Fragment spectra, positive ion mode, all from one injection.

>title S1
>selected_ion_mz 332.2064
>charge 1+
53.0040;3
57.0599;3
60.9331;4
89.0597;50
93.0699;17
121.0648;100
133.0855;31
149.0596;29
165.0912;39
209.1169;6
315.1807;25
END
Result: Ion formula C16H30NO6+; adduct and structure open. Likely class: Phenol ethers. Eluted at 3.8 min.
Peak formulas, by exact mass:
89.0597: C4H9O2+
93.0699: C7H9+
121.0648: C8H9O+
133.0855: C6H13O3+
149.0596: C9H9O2+
165.0912: C10H13O2+
315.1807: C16H27O6+

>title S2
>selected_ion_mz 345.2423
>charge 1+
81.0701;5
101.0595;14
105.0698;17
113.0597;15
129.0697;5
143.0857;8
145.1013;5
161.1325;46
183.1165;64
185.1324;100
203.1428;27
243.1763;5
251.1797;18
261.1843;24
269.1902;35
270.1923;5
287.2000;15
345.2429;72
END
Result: Ion formula C22H33O3+; adduct and structure open. Eluted at 6.7 min.
Peak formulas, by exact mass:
81.0701: C6H9+
101.0595: C5H9O2+
105.0698: C8H9+
113.0597: C6H9O2+
129.0697: C10H9+
143.0857: C11H11+
145.1013: C11H13+
161.1325: C12H17+
183.1165: C14H15+
185.1324: C14H17+
203.1428: C14H19O+
251.1797: C19H23+
261.1843: C17H25O2+
269.1902: C19H25O+
287.2000: C19H27O2+
345.2429: C22H33O3+ (precursor)

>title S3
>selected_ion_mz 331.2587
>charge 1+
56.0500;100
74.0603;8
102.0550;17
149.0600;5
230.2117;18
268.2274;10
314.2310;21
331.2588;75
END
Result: C17H35N2O4+; most likely C17H34N2O4 as [M+H]+. No structure assigned. Likely class: Carboxylic acids and derivatives. Eluted at 3.9 min.
Peak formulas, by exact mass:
56.0500: C3H6N+
74.0603: C3H8NO+
102.0550: C4H8NO2+
149.0600: C9H9O2+
230.2117: C13H28NO2+
268.2274: C16H30NO2+
331.2588: C17H35N2O4+ (precursor)

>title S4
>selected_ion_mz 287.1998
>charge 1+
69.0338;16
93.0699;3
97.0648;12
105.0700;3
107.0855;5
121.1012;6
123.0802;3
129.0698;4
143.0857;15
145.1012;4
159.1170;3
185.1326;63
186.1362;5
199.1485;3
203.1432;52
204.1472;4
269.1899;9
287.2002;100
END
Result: Tentative composition C19H27O2+. Eluted at 5.3 min.
Peak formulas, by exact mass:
69.0338: C4H5O+
97.0648: C6H9O+
105.0700: C8H9+
107.0855: C8H11+
121.1012: C9H13+
123.0802: C8H11O+
129.0698: C10H9+
143.0857: C11H11+
145.1012: C11H13+
159.1170: C12H15+
185.1326: C14H17+
199.1485: C15H19+
203.1432: C14H19O+
269.1899: C19H25O+
287.2002: C19H27O2+ (precursor)

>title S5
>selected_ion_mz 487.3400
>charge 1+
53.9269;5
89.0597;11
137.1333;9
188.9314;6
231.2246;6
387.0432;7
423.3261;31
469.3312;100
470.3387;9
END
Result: C30H47O5+; most likely C30H46O5 as [M+H]+. No structure assigned. Eluted at 7.3 min.
Peak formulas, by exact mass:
137.1333: C10H17+
423.3261: C29H43O2+
469.3312: C30H45O4+

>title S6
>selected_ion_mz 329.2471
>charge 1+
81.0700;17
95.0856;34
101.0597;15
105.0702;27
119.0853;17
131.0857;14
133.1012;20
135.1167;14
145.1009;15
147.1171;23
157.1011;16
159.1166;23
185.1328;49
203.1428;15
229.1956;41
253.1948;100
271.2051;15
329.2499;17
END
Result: Ion formula C22H33O2+; adduct and structure open. Eluted at 6.5 min.
Structure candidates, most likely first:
C=C1CCC2C3CCC4=C(CCC5(C4)OCCCO5)C3CCC12C as [M+H]+ (6%)
CC12CCC(O)CC1=CCC1C2CCC2(C)C1CCC21OCCCO1 as [M+H-H2O]+ (4%)
CC1(C)OC2C(O1)C1CCCCC1(C)C1CCC3(C)C(=O)CCC3C21 as [M+H-H2O]+ (4%)
none of these (86%)
Peak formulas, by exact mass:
81.0700: C6H9+
95.0856: C7H11+
101.0597: C5H9O2+
105.0702: C8H9+
119.0853: C9H11+
131.0857: C10H11+
133.1012: C10H13+
135.1167: C10H15+
145.1009: C11H13+
147.1171: C11H15+
157.1011: C12H13+
159.1166: C12H15+
185.1328: C14H17+
203.1428: C14H19O+
229.1956: C17H25+
253.1948: C19H25+
271.2051: C19H27O+
329.2499: C22H33O2+ (precursor)

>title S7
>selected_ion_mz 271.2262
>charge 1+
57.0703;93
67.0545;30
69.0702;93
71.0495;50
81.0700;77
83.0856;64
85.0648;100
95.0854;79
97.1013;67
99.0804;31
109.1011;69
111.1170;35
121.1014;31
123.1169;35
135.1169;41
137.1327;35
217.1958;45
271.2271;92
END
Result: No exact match. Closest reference: 12-Hydroxy lauric acid, O=C(O)CCCCCCCCCCCO ([M+H]+ 217.1798), shifted by +54.0470 (+C4H6). That gives C16H30O3 ([M+H]+). The scaffold is a hypothesis. Eluted at 6.3 min.
Peak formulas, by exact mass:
57.0703: C4H9+
67.0545: C5H7+
69.0702: C5H9+
71.0495: C4H7O+
81.0700: C6H9+
83.0856: C6H11+
85.0648: C5H9O+
95.0854: C7H11+
97.1013: C7H13+
99.0804: C6H11O+
109.1011: C8H13+
111.1170: C8H15+
121.1014: C9H13+
123.1169: C9H15+
135.1169: C10H15+
137.1327: C10H17+
217.1958: C16H25+
271.2271: C16H31O3+ (precursor)

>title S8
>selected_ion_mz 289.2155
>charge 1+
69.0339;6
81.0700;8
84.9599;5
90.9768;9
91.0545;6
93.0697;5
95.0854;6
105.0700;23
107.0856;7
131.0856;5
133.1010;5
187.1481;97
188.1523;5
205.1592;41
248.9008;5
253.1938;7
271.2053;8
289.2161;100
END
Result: Ion formula C19H29O2+; adduct and structure open. Eluted at 5.2 min.
Peak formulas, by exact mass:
69.0339: C4H5O+
81.0700: C6H9+
91.0545: C7H7+
93.0697: C7H9+
95.0854: C7H11+
105.0700: C8H9+
107.0856: C8H11+
131.0856: C10H11+
133.1010: C10H13+
187.1481: C14H19+
205.1592: C14H21O+
253.1938: C19H25+
271.2053: C19H27O+
289.2161: C19H29O2+ (precursor)

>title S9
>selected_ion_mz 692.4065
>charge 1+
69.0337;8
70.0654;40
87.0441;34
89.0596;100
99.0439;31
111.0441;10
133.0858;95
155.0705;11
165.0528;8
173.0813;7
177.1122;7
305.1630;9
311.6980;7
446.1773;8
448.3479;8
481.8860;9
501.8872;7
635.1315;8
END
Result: Ion formula C30H62NO16+; adduct and structure open. Eluted at 3.1 min.
Peak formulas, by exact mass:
69.0337: C4H5O+
87.0441: C4H7O2+
89.0596: C4H9O2+
99.0439: C5H7O2+
111.0441: C6H7O2+
133.0858: C6H13O3+
155.0705: C8H11O3+
173.0813: C8H13O4+
177.1122: C8H17O4+

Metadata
Source: Homo sapiens
Mass spectrometer: Q Exactive
Run details: extract: 80% methanol; material: saliva; time: 16:00 h
Study: SEED - Saliva Dataset
Repository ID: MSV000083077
